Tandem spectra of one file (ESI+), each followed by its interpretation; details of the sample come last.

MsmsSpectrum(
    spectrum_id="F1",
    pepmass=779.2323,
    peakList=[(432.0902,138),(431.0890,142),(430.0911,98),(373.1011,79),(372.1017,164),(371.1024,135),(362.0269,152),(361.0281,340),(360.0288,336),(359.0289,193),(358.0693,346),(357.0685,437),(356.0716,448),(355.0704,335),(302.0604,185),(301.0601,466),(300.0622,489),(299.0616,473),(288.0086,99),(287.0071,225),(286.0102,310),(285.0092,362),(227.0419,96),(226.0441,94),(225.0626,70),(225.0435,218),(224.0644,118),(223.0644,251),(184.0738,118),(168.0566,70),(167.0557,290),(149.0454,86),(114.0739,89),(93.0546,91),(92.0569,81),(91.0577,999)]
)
No annotation. Observed at 761 s.

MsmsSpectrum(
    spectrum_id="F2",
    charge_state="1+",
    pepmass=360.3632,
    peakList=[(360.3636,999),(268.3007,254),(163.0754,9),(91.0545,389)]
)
Cetalkonium, CCCCCCCCCCCCCCCC[N+](C)(C)Cc1ccccc1 or a close isomer (C25H46N, [M]+). Class: Benzene and substituted derivatives. Estimated probability 0.95. Observed at 755 s.
Ranked candidates for C25H46N [M]+: Cetalkonium, CCCCCCCCCCCCCCCC[N+](C)(C)Cc1ccccc1: 0.95; something else: 0.05

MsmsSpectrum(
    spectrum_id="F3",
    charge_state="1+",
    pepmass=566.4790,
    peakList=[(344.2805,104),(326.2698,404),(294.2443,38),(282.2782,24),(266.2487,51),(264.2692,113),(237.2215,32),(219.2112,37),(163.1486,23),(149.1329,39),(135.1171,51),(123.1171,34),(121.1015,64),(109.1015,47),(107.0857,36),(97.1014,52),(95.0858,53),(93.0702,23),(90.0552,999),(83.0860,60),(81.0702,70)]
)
Composition C34H64NO5+; not identified further. Class: Carboxylic acids and derivatives. Estimated probability 0.99. Observed at 762 s.

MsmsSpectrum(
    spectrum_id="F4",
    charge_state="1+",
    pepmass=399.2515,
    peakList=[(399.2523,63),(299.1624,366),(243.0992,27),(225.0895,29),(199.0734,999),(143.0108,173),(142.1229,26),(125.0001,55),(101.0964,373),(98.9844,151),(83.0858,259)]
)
Tri(butoxyethyl)phosphate, C18H39O7P, [M+H]+, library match (level 2). SMILES CCCCOCCOP(=O)(OCCOCCCC)OCCOCCCC. Class: Organic acids and derivatives / Organic phosphoric acids and derivatives. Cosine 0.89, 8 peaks. Observed at 761 s.

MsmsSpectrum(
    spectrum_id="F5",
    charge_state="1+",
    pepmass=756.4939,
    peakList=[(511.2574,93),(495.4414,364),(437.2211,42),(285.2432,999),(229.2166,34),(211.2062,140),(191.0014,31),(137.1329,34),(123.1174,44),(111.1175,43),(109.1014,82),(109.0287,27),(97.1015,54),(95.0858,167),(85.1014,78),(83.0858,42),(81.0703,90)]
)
Level 3: SQDG 14:0_14:0 | C37H70O12S | [M+NH4]+. Observed at 766 s.

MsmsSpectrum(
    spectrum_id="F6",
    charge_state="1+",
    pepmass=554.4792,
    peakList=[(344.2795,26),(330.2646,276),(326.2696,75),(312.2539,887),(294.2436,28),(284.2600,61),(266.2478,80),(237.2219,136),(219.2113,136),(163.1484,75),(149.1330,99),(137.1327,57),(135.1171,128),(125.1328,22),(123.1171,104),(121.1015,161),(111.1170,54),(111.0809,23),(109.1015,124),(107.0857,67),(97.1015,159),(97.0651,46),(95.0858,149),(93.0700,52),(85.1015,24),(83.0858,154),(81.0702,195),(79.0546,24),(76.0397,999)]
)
Composition C33H64NO5+; not identified further. Class: Carboxylic acids and derivatives. Estimated probability 1.00. Observed at 755 s.

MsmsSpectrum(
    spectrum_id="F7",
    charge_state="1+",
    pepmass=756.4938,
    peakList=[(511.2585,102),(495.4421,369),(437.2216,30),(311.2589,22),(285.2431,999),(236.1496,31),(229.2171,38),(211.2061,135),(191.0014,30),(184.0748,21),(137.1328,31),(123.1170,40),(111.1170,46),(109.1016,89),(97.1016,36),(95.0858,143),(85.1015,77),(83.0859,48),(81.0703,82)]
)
Lipid: SQDG 14:0_14:0 (C37H70O12S, [M+NH4]+). Observed at 772 s.

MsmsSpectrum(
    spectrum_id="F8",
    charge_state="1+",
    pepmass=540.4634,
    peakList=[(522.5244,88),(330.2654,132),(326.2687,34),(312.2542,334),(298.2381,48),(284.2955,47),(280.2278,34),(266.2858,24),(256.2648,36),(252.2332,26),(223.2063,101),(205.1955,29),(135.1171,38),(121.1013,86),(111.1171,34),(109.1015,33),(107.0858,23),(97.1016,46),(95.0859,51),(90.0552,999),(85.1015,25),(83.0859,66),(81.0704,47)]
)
C32H62NO5+; most likely C32H61NO5 as [M+H]+. No structure assigned. Class: Carboxylic acids and derivatives. Estimated probability 0.97. Observed at 758 s.

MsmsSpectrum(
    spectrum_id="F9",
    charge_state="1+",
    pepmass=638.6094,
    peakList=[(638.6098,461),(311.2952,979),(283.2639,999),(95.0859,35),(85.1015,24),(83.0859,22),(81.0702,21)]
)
Composition C40H80NO4+; not identified further. Estimated probability 0.95. Observed at 760 s.

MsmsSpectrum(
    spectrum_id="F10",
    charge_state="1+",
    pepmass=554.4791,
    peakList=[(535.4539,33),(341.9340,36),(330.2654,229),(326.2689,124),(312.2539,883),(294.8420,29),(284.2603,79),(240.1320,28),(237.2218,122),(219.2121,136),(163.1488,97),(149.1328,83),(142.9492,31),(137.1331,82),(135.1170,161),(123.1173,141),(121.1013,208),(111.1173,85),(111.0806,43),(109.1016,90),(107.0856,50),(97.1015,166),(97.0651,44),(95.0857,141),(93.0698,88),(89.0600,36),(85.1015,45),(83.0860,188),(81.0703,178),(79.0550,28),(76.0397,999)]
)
Composition C33H64NO5+; not identified further. Class: Carboxylic acids and derivatives. Estimated probability 1.00. Observed at 761 s.

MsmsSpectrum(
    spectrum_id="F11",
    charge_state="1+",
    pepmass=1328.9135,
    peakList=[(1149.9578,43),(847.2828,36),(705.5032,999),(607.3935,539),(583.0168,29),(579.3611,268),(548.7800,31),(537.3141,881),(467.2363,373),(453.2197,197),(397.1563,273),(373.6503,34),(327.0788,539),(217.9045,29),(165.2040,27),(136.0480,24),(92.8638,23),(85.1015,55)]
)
No annotation. Observed at 766 s.

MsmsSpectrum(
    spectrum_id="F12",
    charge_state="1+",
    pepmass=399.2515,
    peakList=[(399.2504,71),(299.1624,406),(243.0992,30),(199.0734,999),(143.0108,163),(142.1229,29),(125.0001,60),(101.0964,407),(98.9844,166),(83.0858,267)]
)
Neutral formula C18H39O7P ([M+H]+); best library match Tri(butoxyethyl)phosphate, SMILES CCCCOCCOP(=O)(OCCOCCCC)OCCOCCCC. Compound class: Organic acids and derivatives / Organic phosphoric acids and derivatives. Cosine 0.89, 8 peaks. Observed at 773 s.

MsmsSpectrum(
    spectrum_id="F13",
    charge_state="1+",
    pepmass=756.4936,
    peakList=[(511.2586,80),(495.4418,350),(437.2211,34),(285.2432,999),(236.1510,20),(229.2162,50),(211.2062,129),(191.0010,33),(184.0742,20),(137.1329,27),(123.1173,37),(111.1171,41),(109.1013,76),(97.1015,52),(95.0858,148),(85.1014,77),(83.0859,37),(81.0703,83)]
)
Fragments are those of a sulfoquinovosyldiacylglycerol. Mass fits SQDG 14:0_14:0, C37H70O12S, as [M+NH4]+. The spectrum gives chain length, not branching or attachment site. Observed at 759 s.

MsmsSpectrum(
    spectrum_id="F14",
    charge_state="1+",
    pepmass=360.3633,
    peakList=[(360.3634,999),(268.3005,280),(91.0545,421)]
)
Composition C25H46N+; not identified further. Class: Benzene and substituted derivatives. Estimated probability 1.00. Observed at 764 s.

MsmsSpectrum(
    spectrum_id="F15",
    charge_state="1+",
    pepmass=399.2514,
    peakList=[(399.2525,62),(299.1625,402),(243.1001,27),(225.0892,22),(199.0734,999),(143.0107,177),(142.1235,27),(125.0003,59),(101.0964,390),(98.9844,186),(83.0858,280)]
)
Neutral formula C18H39O7P ([M+H]+); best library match Tri(butoxyethyl)phosphate, SMILES CCCCOCCOP(=O)(OCCOCCCC)OCCOCCCC. Belongs to Organic acids and derivatives > Organic phosphoric acids and derivatives. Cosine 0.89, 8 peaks. Observed at 767 s.

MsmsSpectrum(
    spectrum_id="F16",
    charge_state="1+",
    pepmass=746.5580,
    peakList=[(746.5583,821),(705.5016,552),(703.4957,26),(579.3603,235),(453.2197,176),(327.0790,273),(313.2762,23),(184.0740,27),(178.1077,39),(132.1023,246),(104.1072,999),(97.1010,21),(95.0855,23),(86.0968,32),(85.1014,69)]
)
C44H76NO8+; most likely C44H75NO8 as [M+H]+. No structure assigned. Class: Glycerolipids. Estimated probability 0.98. Observed at 764 s.

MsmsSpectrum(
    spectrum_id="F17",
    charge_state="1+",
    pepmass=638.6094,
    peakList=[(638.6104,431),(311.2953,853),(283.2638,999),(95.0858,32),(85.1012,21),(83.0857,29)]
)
Composition C40H80NO4+; not identified further. Estimated probability 0.95. Observed at 772 s.

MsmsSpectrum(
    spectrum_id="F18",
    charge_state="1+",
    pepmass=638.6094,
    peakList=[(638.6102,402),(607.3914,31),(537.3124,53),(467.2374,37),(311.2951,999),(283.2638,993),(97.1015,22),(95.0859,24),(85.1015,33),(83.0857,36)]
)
Composition C40H80NO4+; not identified further. Estimated probability 0.95. Observed at 766 s.

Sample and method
MS platform: Q Exactive
Study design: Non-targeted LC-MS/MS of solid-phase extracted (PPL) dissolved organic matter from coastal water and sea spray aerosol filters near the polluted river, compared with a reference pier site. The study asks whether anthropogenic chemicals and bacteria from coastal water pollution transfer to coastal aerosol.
This injection: run type: blank
Title: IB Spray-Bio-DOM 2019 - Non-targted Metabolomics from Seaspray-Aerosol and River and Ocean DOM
